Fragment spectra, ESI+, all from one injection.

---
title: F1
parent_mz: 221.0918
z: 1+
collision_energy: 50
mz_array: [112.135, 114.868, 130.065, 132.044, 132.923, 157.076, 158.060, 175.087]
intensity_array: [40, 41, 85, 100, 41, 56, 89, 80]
ann: [null, null, "C9H8N+ (loss of C2H5NO3)", "C8H6NO+ (loss of C3H7NO2)", null, "C10H9N2+ (loss of CH2O2 + H2O)", "C10H8NO+ (loss of CH5NO2)", "C10H11N2O+ (loss of CH2O2)"]
Interpretation: Ion C11H13N2O3+, likely [M+H]+ of C11H12N2O3; structure open. Eluted at 7.0 min.
Ranked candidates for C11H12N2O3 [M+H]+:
  Oxindolylalanine, NC(CC1C(=O)Nc2ccccc21)C(=O)O, p=0.47
  O=C(O)C1CC2c3ccccc3NOC2N1, p=0.07
  O=C(O)C1CC2(O)c3ccccc3NC2N1, p=0.04
  O=C(O)C1NC2Nc3ccccc3C2C1O, p=0.04
  other, p=0.38

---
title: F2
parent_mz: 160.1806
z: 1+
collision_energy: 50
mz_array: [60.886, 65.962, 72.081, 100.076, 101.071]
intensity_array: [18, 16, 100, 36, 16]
ann: [null, null, "C4H10N+ (loss of C4H12N2)", null, null]
Interpretation: Ion formula C8H22N3+; adduct and structure open. Class: Organonitrogen compounds. Eluted at 8.2 min.

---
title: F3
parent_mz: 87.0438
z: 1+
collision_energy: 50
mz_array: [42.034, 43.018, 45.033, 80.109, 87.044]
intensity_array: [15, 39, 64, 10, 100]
ann: [null, "C2H3O+ (loss of C2H4O)", "C2H5O+ (loss of C2H2O)", null, "C4H7O2+ precursor"]
Interpretation: Ion formula C4H7O2+; adduct and structure open. Possibly formed in the source. Eluted at 7.7 min.

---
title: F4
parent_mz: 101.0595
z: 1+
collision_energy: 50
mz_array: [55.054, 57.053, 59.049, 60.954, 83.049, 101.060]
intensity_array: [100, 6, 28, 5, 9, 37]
ann: ["C4H7+ (loss of CH2O2)", null, "C3H7O+ (loss of C2H2O)", null, "C5H7O+ (loss of H2O)", "C5H9O2+ precursor"]
Interpretation: Ion C5H9O2+, likely [M+H]+ of C5H8O2; structure open. Eluted at 6.9 min.
Ranked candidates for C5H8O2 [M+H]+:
  5-valerolactone, O=C1CCCCO1, p=0.44
  Gamma-Valerolactone, CC1CCC(=O)O1, p=0.05
  other, p=0.51

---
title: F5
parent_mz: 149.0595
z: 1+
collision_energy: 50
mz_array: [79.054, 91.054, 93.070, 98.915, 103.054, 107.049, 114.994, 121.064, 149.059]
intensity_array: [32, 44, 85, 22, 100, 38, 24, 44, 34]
ann: ["C6H7+ (loss of C3H2O2)", "C7H7+ (loss of C2H2O2)", "C7H9+ (loss of C2O2)", null, "C8H7+ (loss of CH2O2)", "C7H7O+ (loss of C2H2O)", null, "C8H9O+ (loss of CO)", "C9H9O2+ precursor"]
Interpretation: Ion C9H9O2+, likely [M+H]+ of C9H8O2; structure open. Eluted at 4.8 min.

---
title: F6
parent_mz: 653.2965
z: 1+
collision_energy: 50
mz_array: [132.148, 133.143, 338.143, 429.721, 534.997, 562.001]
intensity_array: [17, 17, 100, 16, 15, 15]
ann: [null, null, "C12H21N5NaO5+", null, null, null]
Interpretation: Ion C24H42N10NaO10+, likely [2M+Na]+ of C12H21N5O5; structure open. This ion alone may not settle the call. Eluted at 5.9 min.

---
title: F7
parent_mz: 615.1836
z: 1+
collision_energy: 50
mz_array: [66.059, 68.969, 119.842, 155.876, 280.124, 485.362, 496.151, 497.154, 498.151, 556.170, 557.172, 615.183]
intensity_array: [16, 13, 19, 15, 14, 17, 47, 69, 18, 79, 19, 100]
ann: [null, null, null, null, "C17H15FN3+", null, "C26H21ClN8O+•", null, null, null, null, "C31H26ClF2N8O2+ precursor"]
Interpretation: Best formula C31H25ClF2N8O2 as [M+H]+; not identified further. Eluted at 4.2 min.

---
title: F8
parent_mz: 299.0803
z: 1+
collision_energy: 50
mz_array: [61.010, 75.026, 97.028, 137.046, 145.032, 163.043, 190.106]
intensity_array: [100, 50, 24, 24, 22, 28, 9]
ann: ["C2H5S+", "C3H7S+", "C5H5O2+", "C5H5N4O+ (piece *n1cnc2c(=O)nc[nH]c21)", "C6H9O2S+", "C6H11O3S+ (piece *C1OC(CSC)C(O)C1O)", null]
Interpretation: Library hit: 5'-Methylthioinosine; C11H14N4O4S; [M+H]+; CSCC1OC(n2cnc3c(=O)nc[nH]c32)C(O)C1O. (Nucleosides, nucleotides, and analogues > 5-deoxyribonucleosides). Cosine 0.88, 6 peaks. Eluted at 1.7 min.

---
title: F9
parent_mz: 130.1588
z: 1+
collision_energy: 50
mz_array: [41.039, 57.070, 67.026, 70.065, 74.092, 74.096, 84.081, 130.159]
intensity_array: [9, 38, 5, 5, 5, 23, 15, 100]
ann: ["C3H5+ (loss of C5H15N)", "C4H9+ (loss of C4H11N)", null, null, null, "C4H12N+ (loss of C4H8)", null, "C8H20N+ precursor"]
Interpretation: Ion formula C8H20N+; adduct and structure open. Class: Organonitrogen compounds. Eluted at 5.3 min.

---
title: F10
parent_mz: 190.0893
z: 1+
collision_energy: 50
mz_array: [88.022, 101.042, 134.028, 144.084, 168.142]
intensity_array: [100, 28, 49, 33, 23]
ann: ["C3H6NS+", "C5H9S+ (loss of C3H7NO2)", "C4H8NO2S+ (loss of C4H8)", "C7H14NS+ (loss of CH2O2)", null]
Interpretation: Ion C8H16NO2S+, likely [M+H]+ of C8H15NO2S; structure open. Class: Carboxylic acids and derivatives. Eluted at 2.4 min.

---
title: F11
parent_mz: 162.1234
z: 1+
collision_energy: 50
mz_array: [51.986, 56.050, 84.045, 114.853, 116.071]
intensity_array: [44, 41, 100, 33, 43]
ann: [null, "C3H6N+", "C4H6NO+ (loss of C2H10N2O)", null, "C5H10NO2+ (loss of CH6N2)"]
Interpretation: Ion formula C6H16N3O2+; adduct and structure open. Eluted at 6.3 min.

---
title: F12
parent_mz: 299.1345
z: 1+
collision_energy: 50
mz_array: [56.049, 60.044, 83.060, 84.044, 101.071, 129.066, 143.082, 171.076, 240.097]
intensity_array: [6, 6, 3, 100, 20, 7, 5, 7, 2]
ann: ["C3H6N+", "C2H6NO+", null, "C4H6NO+", "C4H9N2O+", "C5H9N2O2+", "C6H11N2O2+", "C7H11N2O3+", null]
Interpretation: Ion C12H19N4O5+, likely [M+H]+ of C12H18N4O5; structure open. Class: Carboxylic acids and derivatives. Eluted at 6.1 min.
Ranked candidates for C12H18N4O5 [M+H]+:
  CC(=O)NC(CCC(N)=O)C(=O)NC1CCC(=O)NC1=O (in silico), p=0.16
  CC(=O)NC(CCC(N)=O)C(=O)NC(=O)C1CCC(=O)N1 (in silico), p=0.03
  other, p=0.81

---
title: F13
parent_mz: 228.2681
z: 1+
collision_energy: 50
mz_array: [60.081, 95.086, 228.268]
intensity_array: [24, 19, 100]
ann: ["C3H10N+", null, "C15H34N+ precursor"]
Interpretation: Ion formula C15H34N+; adduct and structure open. Class: Organonitrogen compounds. Eluted at 1.3 min.

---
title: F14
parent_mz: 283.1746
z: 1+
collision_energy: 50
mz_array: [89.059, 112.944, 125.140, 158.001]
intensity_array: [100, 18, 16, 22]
ann: ["C4H9O2+", null, null, null]
Interpretation: Ion formula C12H27O7+; adduct and structure open. Eluted at 1.4 min.
Ranked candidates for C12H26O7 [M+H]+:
  Hexaethylene glycol, OCCOCCOCCOCCOCCOCCO, p=0.30
  other, p=0.70

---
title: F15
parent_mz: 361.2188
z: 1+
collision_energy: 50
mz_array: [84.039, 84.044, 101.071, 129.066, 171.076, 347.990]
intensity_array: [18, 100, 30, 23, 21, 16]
ann: [null, "C4H6NO+", "C4H9N2O+", "C5H9N2O2+", "C7H11N2O3+", null]
Interpretation: Ion C14H29N6O5+; neutral C14H28N6O5, RDBE 4; structure open. Eluted at 5.9 min.

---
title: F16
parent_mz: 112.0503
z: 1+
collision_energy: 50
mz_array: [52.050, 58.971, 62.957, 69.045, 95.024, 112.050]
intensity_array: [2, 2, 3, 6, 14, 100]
ann: [null, null, null, "C3H5N2+ (loss of HNCO)", "C4H3N2O+ (loss of NH3)", "C4H6N3O+ precursor"]
Interpretation: Ion formula C4H6N3O+; adduct and structure open. Possibly formed in the source. Eluted at 4.2 min.

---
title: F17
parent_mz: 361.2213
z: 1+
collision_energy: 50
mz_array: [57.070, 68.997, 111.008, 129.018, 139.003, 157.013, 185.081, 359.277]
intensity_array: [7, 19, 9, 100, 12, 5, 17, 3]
ann: ["C4H9+ (piece *CCCC)", "C3HO2+", "C5H3O3+", "C5H5O4+", null, "C6H5O5+", "C9H13O4+", null]
Interpretation: Tributyl citrate, C18H32O7, [M+H]+, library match (level 2). SMILES CCCCOC(=O)CC(O)(CC(=O)OCCCC)C(=O)OCCCC Regioisomers cannot be ruled out by MS2. Belongs to Carboxylic acids and derivatives. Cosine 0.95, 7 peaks. Eluted at 0.7 min.

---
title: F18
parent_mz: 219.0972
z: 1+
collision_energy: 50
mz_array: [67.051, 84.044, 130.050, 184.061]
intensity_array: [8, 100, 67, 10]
ann: [null, "C4H6NO+", "C5H8NO3+ (loss of C3H7NO2)", "C8H10NO4+ (loss of H2O + NH3)"]
Interpretation: Ion formula C8H15N2O5+; adduct and structure open. Class: Carboxylic acids and derivatives. Eluted at 7.4 min.
Ranked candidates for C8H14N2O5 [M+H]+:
  Alanine glutamate, CC(N)C(=O)NC(CCC(=O)O)C(=O)O, p=0.15
  CC(NC(=O)CCC(N)C(=O)O)C(=O)O, p=0.06
  other, p=0.79

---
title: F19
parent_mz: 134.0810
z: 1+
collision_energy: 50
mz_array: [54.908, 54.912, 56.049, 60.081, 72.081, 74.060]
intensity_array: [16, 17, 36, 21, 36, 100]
ann: [null, null, "C3H6N+ (loss of C2H6O3)", "C3H10N+ (loss of C2H2O3)", "C4H10N+ (loss of CH2O3)", "C3H8NO+ (loss of C2H4O2)"]
Interpretation: Ion C5H12NO3+, likely [M+H]+ of C5H11NO3; structure open. Class: Carboxylic acids and derivatives. Eluted at 4.5 min.

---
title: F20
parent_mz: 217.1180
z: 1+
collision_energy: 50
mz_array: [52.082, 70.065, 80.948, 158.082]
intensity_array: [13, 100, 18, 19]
ann: [null, "C4H8N+", null, "C7H12NO3+ (loss of C2H5NO)"]
Interpretation: Ion formula C9H17N2O4+; adduct and structure open. Class: Carboxylic acids and derivatives. Eluted at 9.3 min.
Ranked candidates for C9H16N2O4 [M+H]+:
  2,5-Bis(acetylamino)pentanoic acid, CC(=O)NCCCC(NC(C)=O)C(=O)O, p=0.11
  other, p=0.89

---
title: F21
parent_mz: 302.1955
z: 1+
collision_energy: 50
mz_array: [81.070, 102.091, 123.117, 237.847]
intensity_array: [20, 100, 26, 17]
ann: ["C6H9+", "C5H12NO+", "C9H15+", null]
Interpretation: Ion formula C15H28NO5+; adduct and structure open. Eluted at 1.0 min.
Ranked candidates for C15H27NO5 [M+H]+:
  CC1(C)CC(OC(=O)CCC(=O)O)CC(C)(C)N1CCO, p=0.14
  CCON1C(C)(C)CC(OC(=O)CCC(=O)O)CC1(C)C, p=0.03
  other, p=0.83

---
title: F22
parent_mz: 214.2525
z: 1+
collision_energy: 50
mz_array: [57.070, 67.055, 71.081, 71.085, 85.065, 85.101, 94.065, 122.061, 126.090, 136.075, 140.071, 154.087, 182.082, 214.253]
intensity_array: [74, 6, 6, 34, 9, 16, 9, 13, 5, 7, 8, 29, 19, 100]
ann: ["C4H9+", null, null, "C5H11+", null, "C6H13+", null, null, null, null, null, null, null, "C14H32N+ precursor"]
Interpretation: Ion formula C14H32N+; adduct and structure open. Class: Organonitrogen compounds. Eluted at 0.9 min.

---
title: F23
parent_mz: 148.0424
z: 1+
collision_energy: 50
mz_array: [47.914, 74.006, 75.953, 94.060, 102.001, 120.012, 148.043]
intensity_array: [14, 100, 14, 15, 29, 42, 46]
ann: [null, "C2H4NS+ (loss of C3H6O2)", null, null, "C3H4NOS+ (loss of C2H6O)", "C3H6NO2S+ (loss of C2H4)", "C5H10NO2S+ precursor"]
Interpretation: Ion formula C5H10NO2S+; adduct and structure open. Class: Carboxylic acids and derivatives. Eluted at 8.0 min.
Ranked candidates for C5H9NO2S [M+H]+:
  ethyl 2-(methylamino)-2-sulfanylideneacetate, CCOC(=O)C(=S)NC, p=0.14
  other, p=0.86

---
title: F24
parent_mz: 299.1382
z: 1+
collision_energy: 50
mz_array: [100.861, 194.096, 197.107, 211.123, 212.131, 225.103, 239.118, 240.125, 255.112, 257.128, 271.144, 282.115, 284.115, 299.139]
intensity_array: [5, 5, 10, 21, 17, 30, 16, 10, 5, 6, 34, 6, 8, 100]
ann: [null, "C14H12N+", "C13H13N2+", "C14H15N2+ (loss of C3H4O3)", "C14H16N2+•", "C14H13N2O+ (loss of C3H6O2)", "C15H15N2O+ (loss of C2H4O2)", "C15H16N2O+•", "C15H15N2O2+ (loss of C2H4O)", "C15H17N2O2+ (loss of C2H2O)", "C16H19N2O2+ (loss of CO)", null, "C16H16N2O3+•", "C17H19N2O3+ precursor"]
Interpretation: Best ion formula, uncertain: C17H19N2O3+. Eluted at 0.9 min.

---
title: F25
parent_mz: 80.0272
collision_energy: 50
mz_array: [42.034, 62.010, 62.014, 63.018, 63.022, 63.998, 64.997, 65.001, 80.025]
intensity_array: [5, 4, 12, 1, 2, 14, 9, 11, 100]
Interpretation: No confident match or formula. Eluted at 1.6 min.

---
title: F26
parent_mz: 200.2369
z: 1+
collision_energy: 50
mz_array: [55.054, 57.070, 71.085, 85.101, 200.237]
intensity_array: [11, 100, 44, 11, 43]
ann: ["C4H7+", "C4H9+", "C5H11+", "C6H13+", "C13H30N+ precursor"]
Interpretation: Ion formula C13H30N+; adduct and structure open. Class: Organonitrogen compounds. Eluted at 0.9 min.

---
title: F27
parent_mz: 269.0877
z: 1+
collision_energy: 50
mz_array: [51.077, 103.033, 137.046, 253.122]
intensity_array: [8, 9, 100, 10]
ann: [null, null, "C5H5N4O+", null]
Interpretation: Ion formula C10H13N4O5+; adduct and structure open. Eluted at 4.1 min.
Ranked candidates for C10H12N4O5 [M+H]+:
  Inosine, O=c1nc[nH]c2c1ncn2C1OC(CO)C(O)C1O, p=0.37
  Allopurinol riboside, OCC1OC(n2ncc3c(O)ncnc32)C(O)C1O, p=0.07
  other, p=0.56

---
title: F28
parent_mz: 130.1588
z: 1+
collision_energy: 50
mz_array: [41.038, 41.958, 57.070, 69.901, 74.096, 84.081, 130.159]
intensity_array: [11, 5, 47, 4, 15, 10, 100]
ann: ["C3H5+ (loss of C5H15N)", null, "C4H9+ (loss of C4H11N)", null, "C4H12N+ (loss of C4H8)", null, "C8H20N+ precursor"]
Interpretation: Ion formula C8H20N+; adduct and structure open. Class: Organonitrogen compounds. Eluted at 3.2 min.

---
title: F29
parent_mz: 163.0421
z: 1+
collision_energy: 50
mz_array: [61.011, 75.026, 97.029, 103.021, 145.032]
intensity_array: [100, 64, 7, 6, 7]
ann: ["C2H5S+", "C3H7S+ (loss of C3H4O3)", "C5H5O2+ (loss of CH6OS)", "C4H7OS+ (loss of C2H4O2)", "C6H9O2S+ (loss of H2O)"]
Interpretation: Ion formula C6H11O3S+; adduct and structure open. Eluted at 1.7 min.

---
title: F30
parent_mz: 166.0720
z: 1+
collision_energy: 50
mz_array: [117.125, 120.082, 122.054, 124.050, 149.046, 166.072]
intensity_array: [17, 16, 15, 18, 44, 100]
ann: [null, null, null, "C5H6N3O+ (loss of CH2N2)", "C6H5N4O+ (loss of NH3)", "C6H8N5O+ precursor"]
Interpretation: Ion C6H8N5O+, likely [M+H]+ of C6H7N5O; structure open. Eluted at 2.8 min.
Ranked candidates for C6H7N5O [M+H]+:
  9-Methylguanine, Cn1cnc2c(O)nc(N)nc21, p=0.37
  7-MeG, Cn1cnc2nc(N)nc(O)c21, p=0.11
  other, p=0.52

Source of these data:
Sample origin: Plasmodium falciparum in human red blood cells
Instrument: Thermo Orbitrap Exploris 240
Sample: strain: PfD7-GFP; material: red blood cells; health: infected; dose: 41 µM; time: 12 h; chromatography: HILIC; Atlantis Premier BEH Z-HILIC (100 x 2.1mm, 1.7um)
Title: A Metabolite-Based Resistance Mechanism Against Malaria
